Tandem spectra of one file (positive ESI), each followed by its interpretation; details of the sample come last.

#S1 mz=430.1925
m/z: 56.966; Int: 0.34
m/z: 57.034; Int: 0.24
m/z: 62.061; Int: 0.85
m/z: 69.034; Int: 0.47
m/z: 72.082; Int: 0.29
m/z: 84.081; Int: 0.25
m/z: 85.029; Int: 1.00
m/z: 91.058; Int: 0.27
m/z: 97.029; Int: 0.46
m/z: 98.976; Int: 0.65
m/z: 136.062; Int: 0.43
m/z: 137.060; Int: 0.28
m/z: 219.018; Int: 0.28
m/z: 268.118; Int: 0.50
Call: The ion is C16H32NO12+. Collision energy 27.5.
Assigned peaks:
137.060 C8H9O2+
97.029 C5H5O2+
85.029 C4H5O2+
84.081 C5H10N+
72.082 C4H10N+
69.034 C4H5O+
62.061 C2H8NO+
57.034 C3H5O+

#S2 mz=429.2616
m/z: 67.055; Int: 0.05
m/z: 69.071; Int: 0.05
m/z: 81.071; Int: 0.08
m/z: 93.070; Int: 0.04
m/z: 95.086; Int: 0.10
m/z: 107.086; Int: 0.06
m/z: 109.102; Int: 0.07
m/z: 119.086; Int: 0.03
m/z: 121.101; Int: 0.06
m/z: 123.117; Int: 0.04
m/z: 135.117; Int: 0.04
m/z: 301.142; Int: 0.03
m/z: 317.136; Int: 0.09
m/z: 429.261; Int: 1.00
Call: Ion C24H38NaO5+, likely [M+Na]+ of C24H38O5; structure open. Collision energy 27.5.
Assigned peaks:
429.261 precursor
317.136 C16H22NaO5+
301.142 C16H22NaO4+
135.117 C10H15+
123.117 C9H15+
121.101 C9H13+
119.086 C9H11+
109.102 C8H13+
107.086 C8H11+
95.086 C7H11+
93.070 C7H9+
81.071 C6H9+
69.071 C5H9+
67.055 C5H7+

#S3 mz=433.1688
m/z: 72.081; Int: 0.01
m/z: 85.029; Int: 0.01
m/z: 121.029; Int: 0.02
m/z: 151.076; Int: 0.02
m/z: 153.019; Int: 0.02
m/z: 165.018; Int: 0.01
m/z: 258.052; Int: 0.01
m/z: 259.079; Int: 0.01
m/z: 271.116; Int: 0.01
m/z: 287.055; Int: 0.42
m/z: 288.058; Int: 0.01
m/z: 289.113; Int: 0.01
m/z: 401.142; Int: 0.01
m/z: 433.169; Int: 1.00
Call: Unassigned. Collision energy 27.5.

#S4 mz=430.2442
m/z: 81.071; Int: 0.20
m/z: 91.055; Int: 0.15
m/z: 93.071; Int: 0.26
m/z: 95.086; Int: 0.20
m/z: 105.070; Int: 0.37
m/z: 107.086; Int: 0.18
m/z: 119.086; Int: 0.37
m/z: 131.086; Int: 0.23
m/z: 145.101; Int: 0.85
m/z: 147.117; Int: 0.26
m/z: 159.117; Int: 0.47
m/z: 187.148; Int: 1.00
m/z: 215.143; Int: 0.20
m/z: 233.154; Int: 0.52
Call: Ion C21H36NO8+, likely [M+NH4]+ of C21H32O8; structure open. Likely class: Prenol lipids. Collision energy 27.5.
Assigned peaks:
233.154 C15H21O2+
215.143 C15H19O+
187.148 C14H19+
159.117 C12H15+
147.117 C11H15+
145.101 C11H13+
131.086 C10H11+
119.086 C9H11+
107.086 C8H11+
105.070 C8H9+
95.086 C7H11+
93.071 C7H9+
91.055 C7H7+
81.071 C6H9+

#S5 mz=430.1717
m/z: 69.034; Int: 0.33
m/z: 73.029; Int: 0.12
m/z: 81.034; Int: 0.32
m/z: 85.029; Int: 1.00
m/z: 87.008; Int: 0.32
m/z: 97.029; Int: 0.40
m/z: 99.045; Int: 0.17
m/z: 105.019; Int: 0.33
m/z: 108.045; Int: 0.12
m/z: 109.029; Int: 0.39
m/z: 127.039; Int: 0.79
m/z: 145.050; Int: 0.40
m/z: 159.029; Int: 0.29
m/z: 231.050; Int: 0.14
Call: Ion C19H28NO10+, likely [M+NH4]+ of C19H24O10; structure open. Collision energy 27.5.
Assigned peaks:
231.050 C9H11O7+
159.029 C6H7O5+
145.050 C6H9O4+
127.039 C6H7O3+
109.029 C6H5O2+
105.019 C3H5O4+
99.045 C5H7O2+
97.029 C5H5O2+
87.008 C3H3O3+
85.029 C4H5O2+
81.034 C5H5O+
73.029 C3H5O2+
69.034 C4H5O+
Possible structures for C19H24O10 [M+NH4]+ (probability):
C=CCc1ccc(OC2OC(COC(=O)CC(=O)O)C(O)C(O)C2O)c(OC)c1, p=26%
none of these, p=74%

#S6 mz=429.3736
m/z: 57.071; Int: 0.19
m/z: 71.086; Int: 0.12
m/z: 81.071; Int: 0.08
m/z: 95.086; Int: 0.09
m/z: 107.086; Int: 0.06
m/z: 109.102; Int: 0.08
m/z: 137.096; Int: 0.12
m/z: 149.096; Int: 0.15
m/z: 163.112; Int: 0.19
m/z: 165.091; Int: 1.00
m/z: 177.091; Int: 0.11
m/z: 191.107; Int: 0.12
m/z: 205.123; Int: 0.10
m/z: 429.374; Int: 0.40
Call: The ion is C29H49O2+. Likely class: Prenol lipids. Collision energy 27.5.
Assigned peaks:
429.374 precursor
205.123 C13H17O2+
191.107 C12H15O2+
177.091 C11H13O2+
165.091 C10H13O2+
163.112 C11H15O+
149.096 C10H13O+
137.096 C9H13O+
109.102 C8H13+
107.086 C8H11+
95.086 C7H11+
81.071 C6H9+
71.086 C5H11+
57.071 C4H9+
Possible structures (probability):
Cc1c(C)c2c(c(C)c1O)C=CC(C)(CCCC(C)CCCC(C)CCCC(C)C)O2 as [M+H]+, p=12%
Tocopherylquinone, CC1=C(C)C(=O)C(CCC(C)(O)CCCC(C)CCCC(C)CCCC(C)C)=C(C)C1=O as [M+H-H2O]+, p=9%
Cc1c(C)c2c(c(C)c1O)CCC(C)(CCCC(C)CCCC(C)CCCC(C)(C)O)O2 as [M+H-H2O]+, p=4%
13-hydroxy-alpha-tocopherol, Cc1c(C)c2c(c(C)c1O)CCC(C)(CCCC(C)CCCC(C)CCCC(C)CO)O2 as [M+H-H2O]+, p=3%
none of these, p=72%

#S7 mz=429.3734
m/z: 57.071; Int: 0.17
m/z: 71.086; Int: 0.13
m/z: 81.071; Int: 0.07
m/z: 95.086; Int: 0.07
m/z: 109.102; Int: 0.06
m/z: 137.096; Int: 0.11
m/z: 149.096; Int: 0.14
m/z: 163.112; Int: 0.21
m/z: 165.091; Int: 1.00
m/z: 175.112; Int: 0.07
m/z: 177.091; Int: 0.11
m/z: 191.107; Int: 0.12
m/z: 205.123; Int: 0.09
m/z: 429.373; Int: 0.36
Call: The ion is C29H49O2+. Likely class: Prenol lipids. Collision energy 27.5.
Assigned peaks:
429.373 precursor
205.123 C13H17O2+
191.107 C12H15O2+
177.091 C11H13O2+
175.112 C12H15O+
165.091 C10H13O2+
163.112 C11H15O+
149.096 C10H13O+
137.096 C9H13O+
109.102 C8H13+
95.086 C7H11+
81.071 C6H9+
71.086 C5H11+
57.071 C4H9+

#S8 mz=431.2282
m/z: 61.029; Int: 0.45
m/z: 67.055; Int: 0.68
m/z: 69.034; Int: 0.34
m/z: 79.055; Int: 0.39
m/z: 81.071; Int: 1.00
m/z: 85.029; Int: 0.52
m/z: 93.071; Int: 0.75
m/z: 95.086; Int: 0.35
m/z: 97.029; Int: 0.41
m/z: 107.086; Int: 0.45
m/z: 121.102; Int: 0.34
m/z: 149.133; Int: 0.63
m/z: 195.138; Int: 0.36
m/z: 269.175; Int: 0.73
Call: The ion is C21H35O9+. Collision energy 27.5.
Assigned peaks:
269.175 C15H25O4+
195.138 C12H19O2+
149.133 C11H17+
121.102 C9H13+
107.086 C8H11+
97.029 C5H5O2+
95.086 C7H11+
93.071 C7H9+
85.029 C4H5O2+
81.071 C6H9+
79.055 C6H7+
69.034 C4H5O+
67.055 C5H7+
61.029 C2H5O2+

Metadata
Species named by the depositors: Euonymus alatus
Instrument: Q Exactive
Study: Reference metabolome of Euonymus alatus, several tissues, redundant spectra removed
